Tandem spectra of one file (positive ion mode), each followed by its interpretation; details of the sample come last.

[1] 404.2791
HIGH [over 25%]: 57.034 [C3H5O+] 67.055 [C5H7+] 79.054 [C6H7+] 91.054 [C7H7+] 93.070 [C7H9+] 105.070 [C8H9+] 109.065 [C7H9O+] 117.070 [C9H9+] 119.086 [C9H11+] 129.070 [C10H9+] 131.086 [C10H11+] 143.085 [C11H11+] 145.101 [C11H13+] 147.081 [C10H11O+] 155.086 [C12H11+] 157.101 [C12H13+] 167.086 [C13H11+] 169.101 [C13H13+] 185.096 [C13H13O+] 257.154 [C17H21O2+] 275.164 [C17H23O3+] 331.131
MID [5 to 25%]: 81.070 [C6H9+] 85.065 [C5H9O+] 111.080 [C7H11O+] 135.081 [C9H11O+] 141.070 [C11H9+] 159.080 [C11H11O+] 161.096 [C11H13O+] 171.116 [C13H15+] 181.102 [C14H13+] 183.117 [C14H15+] 195.117 [C15H15+] 201.128 [C14H17O+] 207.117 [C16H15+] 269.154
Call: The ion is C24H38NO4+. Retention time: 3.8 min.

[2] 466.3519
HIGH [over 25%]: 85.029 [C4H5O2+] 466.353 [precursor]
MID [5 to 25%]: 60.081 [C3H10N+] 67.055 [C5H7+] 69.070 [C5H9+] 79.054 [C6H7+] 81.070 [C6H9+] 93.070 [C7H9+] 95.086 [C7H11+] 107.086 [C8H11+] 109.101 [C8H13+] 121.101 [C9H13+] 133.101 [C10H13+] 144.102 [C7H14NO2+] 157.050 [C7H9O4+]
LOW [up to 5%]: 55.055 91.054 105.070 119.086 135.117 [C10H15+] 147.117 177.164
Call: [M+H]+ of CAR 20:3;O, C27H47NO5 (rule-based lipid annotation). Retention time: 3.8 min.

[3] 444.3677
HIGH [over 25%]: 85.029 [C4H5O2+] 444.368 [precursor]
MID [5 to 25%]: 60.081 [C3H10N+] 73.029 [C3H5O2+] 367.286
LOW [up to 5%]: 89.060 95.086 133.086
Call: acylcarnitine; CAR 18:0;O; C25H49NO5; [M+H]+. Retention time: 3.8 min.

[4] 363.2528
HIGH [over 25%]: 57.070 [C4H9+] 67.055 [C5H7+] 69.070 [C5H9+] 71.086 [C5H11+] 79.054 [C6H7+] 81.034 [C5H5O+] 81.070 [C6H9+] 91.054 [C7H7+] 93.070 [C7H9+] 95.049 [C6H7O+] 95.086 [C7H11+] 105.070 [C8H9+] 107.049 [C7H7O+] 107.086 [C8H11+] 117.070 [C9H9+] 119.086 [C9H11+] 123.081 [C8H11O+] 129.070 [C10H9+] 131.085 [C10H11+] 133.065 [C9H9O+] 133.101 [C10H13+] 135.081 [C9H11O+] 145.101 [C11H13+] 147.116 [C11H15+] 149.024 [C8H5O3+] 149.096 [C10H13O+] 151.112 [C10H15O+] 171.117 [C13H15+] 177.128 [C12H17O+] 189.127 [C13H17O+] 197.079 207.138 [C13H19O2+] 235.132 [C14H19O3+] 345.243 [C22H33O3+ (loss of H2O)] 363.255 [precursor]
MID [5 to 25%]: 109.065 [C7H9O+]
Call: The ion is C22H35O4+. Retention time: 3.9 min.

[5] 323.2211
HIGH [over 25%]: 137.060 [C8H9O2+] 305.211 [C19H29O3+ (loss of H2O)]
MID [5 to 25%]: 81.070 [C6H9+] 95.086 [C7H11+] 111.044 [C6H7O2+] 161.096 [C11H13O+] 259.205 [C18H27O+ (loss of CH2O2 + H2O)] 277.216 323.222 [precursor]
LOW [up to 5%]: 67.055 [C5H7+] 107.086 [C8H11+] 109.065 [C7H9O+] 109.101 [C8H13+] 121.101 [C9H13+] 125.060 [C7H9O2+] 147.117 [C11H15+] 149.096 [C10H13O+] 149.133 [C11H17+] 161.132 [C12H17+] 163.112 [C11H15O+] 175.112 [C12H15O+] 179.107 [C11H15O2+] 193.122 [C12H17O2+] 231.211 241.195 306.214
Call: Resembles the [M+H]+ spectrum of 5-(1,2,4a,5-tetramethyl-7-oxo-3,4,8,8a-tetrahydro-2H-naphthalen-1-yl)-3-methylpentanoic acid (CC1=CC(=O)CC2C1(C)CCC(C)C2(C)CCC(C)CC(=O)O, m/z 321.2424); the precursor differs by +O -CH2. (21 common, 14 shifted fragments) Formula C19H30O4, [M+H]+. Treat the relationship as a lead only. Retention time: 3.9 min.

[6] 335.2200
HIGH [over 25%]: 81.070 [C6H9+] 93.070 [C7H9+] 95.086 [C7H11+] 335.219 [precursor]
MID [5 to 25%]: 55.055 [C4H7+] 67.055 [C5H7+] 69.070 [C5H9+] 71.049 79.054 [C6H7+] 91.054 [C7H7+] 105.070 [C8H9+] 107.049 [C7H7O+] 107.086 [C8H11+] 109.065 [C7H9O+] 109.101 [C8H13+] 111.081 117.070 [C9H9+] 119.086 [C9H11+] 121.065 [C8H9O+] 129.070 [C10H9+] 131.086 [C10H11+] 133.101 [C10H13+] 135.081 [C9H11O+] 139.075 143.086 [C11H11+] 147.117 [C11H15+] 149.097 [C10H13O+] 151.112 155.106 161.133 171.117 [C13H15+] 183.117 [C14H15+] 189.127 299.200 317.211 317.247
Call: Tentative: 7-hydroxy-1,4a-dimethyl-9-oxo-7-propan-2-yl-2,3,4,4b,5,6,10,10a-octahydrophenanthrene-1-carboxylic acid (C20H30O4, [M+H]+), C12=CC(O)(C(C)C)CCC1C1(C)CCCC(C)(C(=O)O)C1CC2=O, or a close isomer. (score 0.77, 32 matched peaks). Retention time: 3.9 min.

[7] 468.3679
HIGH [over 25%]: 81.070 [C6H9+] 85.029 [C4H5O2+] 95.086 [C7H11+] 468.368 [precursor]
MID [5 to 25%]: 60.081 [C3H10N+] 67.055 [C5H7+] 69.070 [C5H9+] 109.101 [C8H13+] 144.102 [C7H14NO2+]
LOW [up to 5%]: 83.086 123.117 [C9H15+] 137.133 391.283
Call: Lipid: CAR 20:2;O (C27H49NO5, [M+H]+). Retention time: 3.9 min.

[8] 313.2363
HIGH [over 25%]: 67.055 [C5H7+] 69.070 [C5H9+] 73.029 [C3H5O2+] 79.054 [C6H7+] 81.070 [C6H9+] 91.054 [C7H7+] 93.070 [C7H9+] 95.086 [C7H11+] 105.070 [C8H9+] 107.085 [C8H11+] 109.065 [C7H9O+] 109.101 [C8H13+] 117.070 [C9H9+] 119.086 [C9H11+] 121.101 [C9H13+] 129.070 [C10H9+] 131.086 [C10H11+] 133.101 [C10H13+] 143.085 [C11H11+] 145.101 [C11H13+] 157.101 [C12H13+] 169.102 [C13H13+] 171.117 [C13H15+] 183.116 185.133 197.133 [C15H17+] 217.195 [C16H25+ (loss of C2H8O4)] 221.133 239.144 239.180 263.179 281.189 295.227 [C18H31O3+ (loss of H2O)]
MID [5 to 25%]: 55.055 [C4H7+] 89.060 129.055 [C6H9O3+]
Call: Ion formula probably C18H33O4+. Retention time: 4.0 min.

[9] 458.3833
HIGH [over 25%]: 85.029 [C4H5O2+] 458.384 [precursor]
MID [5 to 25%]: 60.081 [C3H10N+] 381.300 [C23H41O4+ (loss of C3H11NO)]
LOW [up to 5%]: 57.070 69.070 81.070 83.086 [C6H11+] 89.060 95.086 97.101 [C7H13+] 144.102 279.269
Call: Lipid: CAR 19:0;O (C26H51NO5, [M+H]+). Retention time: 4.0 min.

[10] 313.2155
HIGH [over 25%]: 55.055 [C4H7+] 67.055 [C5H7+] 69.070 [C5H9+] 73.029 [C3H5O2+] 79.054 [C6H7+] 81.070 [C6H9+] 91.054 [C7H7+] 93.070 [C7H9+] 95.085 [C7H11+] 105.070 [C8H9+] 109.101 [C8H13+] 111.044 [C6H7O2+] 117.070 [C9H9+] 119.086 [C9H11+] 121.101 [C9H13+] 129.055 129.070 [C10H9+] 131.086 [C10H11+] 133.101 [C10H13+] 135.117 [C10H15+] 143.086 [C11H11+] 147.117 [C11H15+] 157.101 [C12H13+] 169.101 [C13H13+] 171.117 [C13H15+] 217.195 [C16H25+ (loss of C5H4O2)] 235.205 263.179 [C20H23+ (loss of CH6O2)] 277.215 281.190 [C20H25O+ (loss of CH4O)] 295.225 313.216 [precursor]
MID [5 to 25%]: 89.060 107.086 [C8H11+] 155.085 [C12H11+] 185.132 [C14H17+]
Call: The ion is C21H29O2+. Retention time: 4.0 min.

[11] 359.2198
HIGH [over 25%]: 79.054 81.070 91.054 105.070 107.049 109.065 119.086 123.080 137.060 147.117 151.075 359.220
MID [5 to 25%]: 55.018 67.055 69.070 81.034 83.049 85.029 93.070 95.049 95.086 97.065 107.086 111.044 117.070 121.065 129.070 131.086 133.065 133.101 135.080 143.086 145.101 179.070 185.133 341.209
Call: Unknown. Retention time: 4.1 min.

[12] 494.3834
HIGH [over 25%]: 85.029 [C4H5O2+] 494.384 [precursor]
MID [5 to 25%]: 60.081 [C3H10N+] 67.055 [C5H7+] 69.070 [C5H9+] 79.054 [C6H7+] 81.070 [C6H9+] 93.070 [C7H9+] 95.085 [C7H11+] 107.085 [C8H11+] 109.101 [C8H13+] 121.101 [C9H13+] 135.117 [C10H15+] 144.102 [C7H14NO2+]
LOW [up to 5%]: 55.055 [C4H7+] 83.086 119.085 123.117 133.101 149.133
Call: Level 3: CAR 22:3;O | C29H51NO5 | [M+H]+. Retention time: 4.1 min.

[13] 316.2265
HIGH [over 25%]: 88.076 106.086 275.200 [C18H27O2+ (loss of C2H3N)] 316.227 [precursor]
MID [5 to 25%]: 57.070 [C4H9+] 67.055 [C5H7+] 70.065 71.086 [C5H11+] 79.054 [C6H7+] 81.070 [C6H9+] 85.101 [C6H13+] 91.054 [C7H7+] 93.070 [C7H9+] 95.085 [C7H11+] 105.070 [C8H9+] 111.044 [C6H7O2+] 117.070 [C9H9+] 119.086 [C9H11+] 121.101 [C9H13+] 125.060 [C7H9O2+] 131.086 [C10H11+] 133.101 [C10H13+] 145.101 [C11H13+] 147.117 [C11H15+] 173.132 [C13H17+] 187.148 [C14H19+] 257.191 [C18H25O+ (loss of C2H5NO)] 298.310
LOW [up to 5%]: 69.070 [C5H9+] 107.085 [C8H11+] 109.101 [C8H13+] 134.097 149.133 [C11H17+] 159.117 [C12H15+] 182.118 [C10H16NO2+] 299.200 [C20H27O2+ (loss of NH3)]
Call: The ion is C20H30NO2+. Retention time: 4.1 min.

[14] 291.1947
HIGH [over 25%]: 55.055 [C4H7+] 67.055 [C5H7+] 79.054 [C6H7+] 81.070 [C6H9+] 91.054 [C7H7+] 93.070 [C7H9+] 95.086 [C7H11+] 97.065 [C6H9O+] 105.070 [C8H9+] 107.049 [C7H7O+] 107.085 [C8H11+] 117.070 [C9H9+] 119.085 [C9H11+] 121.101 [C9H13+] 131.085 [C10H11+] 133.101 [C10H13+] 135.081 [C9H11O+] 145.101 [C11H13+] 147.117 [C11H15+] 149.096 [C10H13O+] 159.117 [C12H15+] 163.075 171.117 [C13H15+] 175.112 [C12H15O+] 273.184 [C18H25O2+ (loss of H2O)] 291.195 [precursor]
MID [5 to 25%]: 55.018 [C3H3O+] 69.070 [C5H9+] 71.050 [C4H7O+] 83.049 [C5H7O+] 101.060 109.101 [C8H13+] 121.065 [C8H9O+] 123.081 [C8H11O+] 145.065 255.175 [C18H23O+ (loss of 2 H2O)]
Call: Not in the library, but it fragments like FA 18:4;O offset by -2.0157 = -H2. (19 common, 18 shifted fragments) That gives C18H26O3 ([M+H]+). Suggests two fewer hydrogens (one more ring or double bond). The link is tentative. Retention time: 4.2 min.

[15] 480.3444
HIGH [over 25%]: 104.107 [C5H14NO+]
MID [5 to 25%]: 86.097 [C5H12N+] 102.091 [C5H12NO+] 125.000 [C2H6O4P+] 184.073 [C5H15NO4P+] 480.345 [precursor]
LOW [up to 5%]: 60.081
Call: The ion is C24H51NO6P+. Retention time: 4.2 min.

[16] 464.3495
HIGH [over 25%]: 168.079 [C5H15NO3P+] 464.350 [precursor]
MID [5 to 25%]: 446.340 [C24H49NO4P+ (loss of H2O)]
LOW [up to 5%]: 150.068
Call: The ion is C24H51NO5P+. Retention time: 4.2 min.

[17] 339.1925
HIGH [over 25%]: 339.193 [precursor]
MID [5 to 25%]: 67.055 [C5H7+] 69.070 [C5H9+] 79.054 [C6H7+] 81.070 [C6H9+] 91.054 [C7H7+] 93.070 [C7H9+] 95.086 [C7H11+] 105.070 [C8H9+] 107.086 [C8H11+] 117.070 [C9H9+] 119.086 [C9H11+] 121.101 [C9H13+] 129.070 [C10H9+] 131.086 [C10H11+] 133.101 [C10H13+] 141.070 [C11H9+] 143.085 [C11H11+] 145.101 [C11H13+] 155.085 [C12H11+] 157.101 [C12H13+] 169.101 [C13H13+] 171.117 [C13H15+] 183.117 [C14H15+] 197.132 [C15H17+] 211.148 [C16H19+] 265.195 [C20H25+ (loss of H3NaO3)] 289.195 307.205
LOW [up to 5%]: 55.055 [C4H7+] 147.117 [C11H15+] 151.111 [C10H15O+] 159.116 [C12H15+] 181.102 [C14H13+] 195.117 [C15H15+] 303.231
Call: The ion is C20H28NaO3+. Another ion of the same compound would help confirm this. Retention time: 4.2 min.

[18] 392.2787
HIGH [over 25%]: 81.070 [C6H9+] 91.054 [C7H7+] 93.070 [C7H9+] 105.070 [C8H9+] 111.080 [C7H11O+] 119.086 [C9H11+] 129.070 [C10H9+] 131.086 [C10H11+] 147.080 [C10H11O+] 149.023 [C8H5O3+] 155.086 [C12H11+] 173.133 [C13H17+] 197.132 [C15H17+] 215.143 [C15H19O+]
MID [5 to 25%]: 55.055 [C4H7+] 67.055 [C5H7+] 69.070 [C5H9+] 79.054 [C6H7+] 95.086 [C7H11+] 107.086 [C8H11+] 117.070 [C9H9+] 133.101 [C10H13+] 135.080 [C9H11O+] 141.070 [C11H9+] 143.085 [C11H11+] 145.101 [C11H13+] 157.101 [C12H13+] 159.081 [C11H11O+] 159.117 [C12H15+] 161.096 [C11H13O+] 169.101 [C13H13+] 171.117 [C13H15+] 181.101 [C14H13+] 183.117 [C14H15+] 187.148 [C14H19+] 247.170 [C16H23O2+]
Call: Ion C23H38NO4+, likely [M+NH4]+ of C23H34O4; structure open. Retention time: 4.2 min.

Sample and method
Source given for the study: environmental samples
Acquired on: Q Exactive
Preparation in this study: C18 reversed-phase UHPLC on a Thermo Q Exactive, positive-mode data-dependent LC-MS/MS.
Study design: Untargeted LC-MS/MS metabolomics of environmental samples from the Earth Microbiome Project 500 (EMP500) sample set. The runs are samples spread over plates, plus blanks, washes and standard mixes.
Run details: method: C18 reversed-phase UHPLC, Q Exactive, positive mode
Project: EMP 500 Metabolomics
Keywords: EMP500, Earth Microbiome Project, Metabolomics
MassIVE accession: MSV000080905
